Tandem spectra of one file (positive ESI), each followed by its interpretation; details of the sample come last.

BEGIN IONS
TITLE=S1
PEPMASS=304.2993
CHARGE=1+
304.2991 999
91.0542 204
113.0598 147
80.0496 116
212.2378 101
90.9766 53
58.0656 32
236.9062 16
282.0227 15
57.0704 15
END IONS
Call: Benzododecinium, CCCCCCCCCCCC[N+](C)(C)Cc1ccccc1 or a close isomer (C21H38N, [M]+). Likely class: Benzene and substituted derivatives. (p = 0.97). RT = 318 s.
Peak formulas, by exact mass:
  57.0704 C4H9+
  58.0656 C3H8N+
  80.0496 C5H6N+
  91.0542 C7H7+
  212.2378 C14H30N+ (loss of C7H8)
  304.2991 C21H38N+ (precursor)
Ranked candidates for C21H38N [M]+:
  Benzododecinium, CCCCCCCCCCCC[N+](C)(C)Cc1ccccc1 0.97
  not listed 0.03

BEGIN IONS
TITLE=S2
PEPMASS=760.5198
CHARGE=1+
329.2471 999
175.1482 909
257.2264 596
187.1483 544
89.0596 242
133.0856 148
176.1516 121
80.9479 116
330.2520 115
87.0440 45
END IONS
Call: Unknown. RT = 320 s

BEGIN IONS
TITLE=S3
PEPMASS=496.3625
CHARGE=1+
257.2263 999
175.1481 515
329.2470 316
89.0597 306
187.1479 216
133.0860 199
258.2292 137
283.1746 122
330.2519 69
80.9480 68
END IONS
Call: Ion C28H50NO6+, likely [M+NH4]+ of C28H46O6; structure open. Likely class: Prenol lipids. (p = 0.91). RT = 322 s.
Peak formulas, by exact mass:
  175.1481 C13H19+
  187.1479 C14H19+
  257.2263 C19H29+
Ranked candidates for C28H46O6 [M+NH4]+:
  CC(C)C1=CC2=CCC3C(C)(C(=O)OCCOCCOCCOCCO)CCCC3(C)C2CC1 (in silico) 0.07
  C=CC1(C)CCC2C(=CCC3C(C)(C(=O)OCCOCCOCCOCCO)CCCC23C)C1 (in silico) 0.06
  not listed 0.87

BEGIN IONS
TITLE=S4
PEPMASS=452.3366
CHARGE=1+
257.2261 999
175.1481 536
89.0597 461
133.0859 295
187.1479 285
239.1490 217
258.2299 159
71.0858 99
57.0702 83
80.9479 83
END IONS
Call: Ion C26H46NO5+, likely [M+NH4]+ of C26H42O5; structure open. Likely class: Prenol lipids. (p = 0.92). RT = 325 s.
Peak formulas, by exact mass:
  57.0702 C4H9+
  71.0858 C5H11+
  175.1481 C13H19+
  187.1479 C14H19+
  257.2261 C19H29+
Ranked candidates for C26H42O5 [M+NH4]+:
  CC(C)C1=CC2=C(CC1)C1(C)CCCC(C)(C(=O)OCCOCCOCCO)C1CC2 0.39
  C=CC1(C)CCC2C(=CCC3C(C)(C(=O)OCCOCCOCCO)CCCC23C)C1 0.17
  not listed 0.44

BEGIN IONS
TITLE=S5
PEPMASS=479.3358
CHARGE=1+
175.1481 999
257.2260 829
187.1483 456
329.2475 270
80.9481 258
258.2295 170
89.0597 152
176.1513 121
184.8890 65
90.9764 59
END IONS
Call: Ion C28H47O6+, likely [M+H]+ of C28H46O6; structure open. Likely class: Prenol lipids. (p = 0.99). RT = 326 s.
Peak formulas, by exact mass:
  175.1481 C13H19+
  187.1483 C14H19+
  257.2260 C19H29+
  329.2475 C22H33O2+
Ranked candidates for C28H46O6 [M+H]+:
  CC(C)C1=CC2=C(CC1)C1(C)CCCC(C)(C(=O)OCCOCCOCCOCCO)C1CC2 (in silico) 0.15
  not listed 0.85

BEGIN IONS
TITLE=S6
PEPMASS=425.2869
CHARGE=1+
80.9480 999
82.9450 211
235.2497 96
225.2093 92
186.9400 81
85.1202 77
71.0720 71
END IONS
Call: No annotation. RT = 327 s

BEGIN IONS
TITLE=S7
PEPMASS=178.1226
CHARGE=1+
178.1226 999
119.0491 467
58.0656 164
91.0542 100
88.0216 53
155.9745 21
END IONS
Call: The ion is C11H16NO+. Likely class: Benzene and substituted derivatives. (p = 1.00). RT = 328 s.
Peak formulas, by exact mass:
  58.0656 C3H8N+
  91.0542 C7H7+ (loss of C4H9NO)
  119.0491 C8H7O+ (loss of C3H9N)
  178.1226 C11H16NO+ (precursor)
Ranked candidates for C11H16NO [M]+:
  (3-formylphenyl)methyl-trimethylazanium, C[N+](C)(C)Cc1cccc(C=O)c1 0.34
  (2-formylphenyl)methyl-trimethylazanium, C[N+](C)(C)Cc1ccccc1C=O 0.27
  trimethyl(phenacyl)azanium, C[N+](C)(C)CC(=O)c1ccccc1 0.16
  (4-formylphenyl)methyl-trimethylazanium, C[N+](C)(C)Cc1ccc(C=O)cc1 0.04
  not listed 0.19

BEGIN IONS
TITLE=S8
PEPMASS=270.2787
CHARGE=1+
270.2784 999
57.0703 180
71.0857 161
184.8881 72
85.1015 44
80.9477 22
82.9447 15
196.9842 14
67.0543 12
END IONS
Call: The ion is C17H36NO+. (p = 0.99). RT = 338 s.
Peak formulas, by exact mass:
  57.0703 C4H9+
  67.0543 C5H7+
  71.0857 C5H11+
  85.1015 C6H13+
  270.2784 C17H36NO+ (precursor)

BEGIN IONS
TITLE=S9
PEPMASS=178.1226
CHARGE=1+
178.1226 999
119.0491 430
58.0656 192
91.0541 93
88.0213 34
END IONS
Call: The ion is C11H16NO+. Likely class: Benzene and substituted derivatives. (p = 1.00). RT = 339 s.
Peak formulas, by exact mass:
  58.0656 C3H8N+
  91.0541 C7H7+ (loss of C4H9NO)
  119.0491 C8H7O+ (loss of C3H9N)
  178.1226 C11H16NO+ (precursor)
Ranked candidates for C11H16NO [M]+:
  (3-formylphenyl)methyl-trimethylazanium, C[N+](C)(C)Cc1cccc(C=O)c1 0.34
  (2-formylphenyl)methyl-trimethylazanium, C[N+](C)(C)Cc1ccccc1C=O 0.27
  trimethyl(phenacyl)azanium, C[N+](C)(C)CC(=O)c1ccccc1 0.16
  (4-formylphenyl)methyl-trimethylazanium, C[N+](C)(C)Cc1ccc(C=O)cc1 0.04
  not listed 0.19

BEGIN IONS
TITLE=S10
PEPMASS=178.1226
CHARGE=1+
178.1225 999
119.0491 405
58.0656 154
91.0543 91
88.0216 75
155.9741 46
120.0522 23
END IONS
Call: The ion is C11H16NO+. Likely class: Benzene and substituted derivatives. (p = 1.00). RT = 349 s.
Peak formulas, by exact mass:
  58.0656 C3H8N+
  91.0543 C7H7+ (loss of C4H9NO)
  119.0491 C8H7O+ (loss of C3H9N)
  178.1225 C11H16NO+ (precursor)
Ranked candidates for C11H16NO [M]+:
  (3-formylphenyl)methyl-trimethylazanium, C[N+](C)(C)Cc1cccc(C=O)c1 0.34
  (2-formylphenyl)methyl-trimethylazanium, C[N+](C)(C)Cc1ccccc1C=O 0.27
  trimethyl(phenacyl)azanium, C[N+](C)(C)CC(=O)c1ccccc1 0.16
  (4-formylphenyl)methyl-trimethylazanium, C[N+](C)(C)Cc1ccc(C=O)cc1 0.04
  not listed 0.19

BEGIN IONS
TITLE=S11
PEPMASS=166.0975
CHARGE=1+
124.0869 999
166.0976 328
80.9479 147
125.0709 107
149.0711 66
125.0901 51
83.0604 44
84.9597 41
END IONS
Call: The ion is C8H12N3O+. (p = 0.99). RT = 356 s.
Peak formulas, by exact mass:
  83.0604 C4H7N2+ (loss of C4H5NO)
  124.0869 C6H10N3+ (loss of C2H2O)
  125.0709 C6H9N2O+ (loss of C2H3N)
  149.0711 C8H9N2O+ (loss of NH3)
  166.0976 C8H12N3O+ (precursor)

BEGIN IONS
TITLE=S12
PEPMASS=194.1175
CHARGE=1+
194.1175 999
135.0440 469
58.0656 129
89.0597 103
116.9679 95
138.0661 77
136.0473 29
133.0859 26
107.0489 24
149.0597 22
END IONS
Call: The ion is C11H16NO2+. (p = 0.99). RT = 357 s.
Peak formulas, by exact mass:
  58.0656 C3H8N+
  107.0489 C7H7O+ (loss of C4H9NO)
  135.0440 C8H7O2+ (loss of C3H9N)
  149.0597 C9H9O2+ (loss of C2H7N)
  194.1175 C11H16NO2+ (precursor)
Ranked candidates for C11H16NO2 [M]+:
  (4-carboxyphenyl)methyl-trimethylazanium, C[N+](C)(C)Cc1ccc(C(=O)O)cc1 0.15
  C[N+](C)(C)CC(=O)c1ccc(O)cc1 (in silico) 0.07
  not listed 0.78

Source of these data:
Sample origin: Leptospira
Acquired on: Q Exactive
Preparation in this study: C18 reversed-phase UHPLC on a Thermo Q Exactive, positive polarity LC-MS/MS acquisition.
This injection: medium: EMJH medium; method: C18 RP-UHPLC Q Exactive positive mode
Accession: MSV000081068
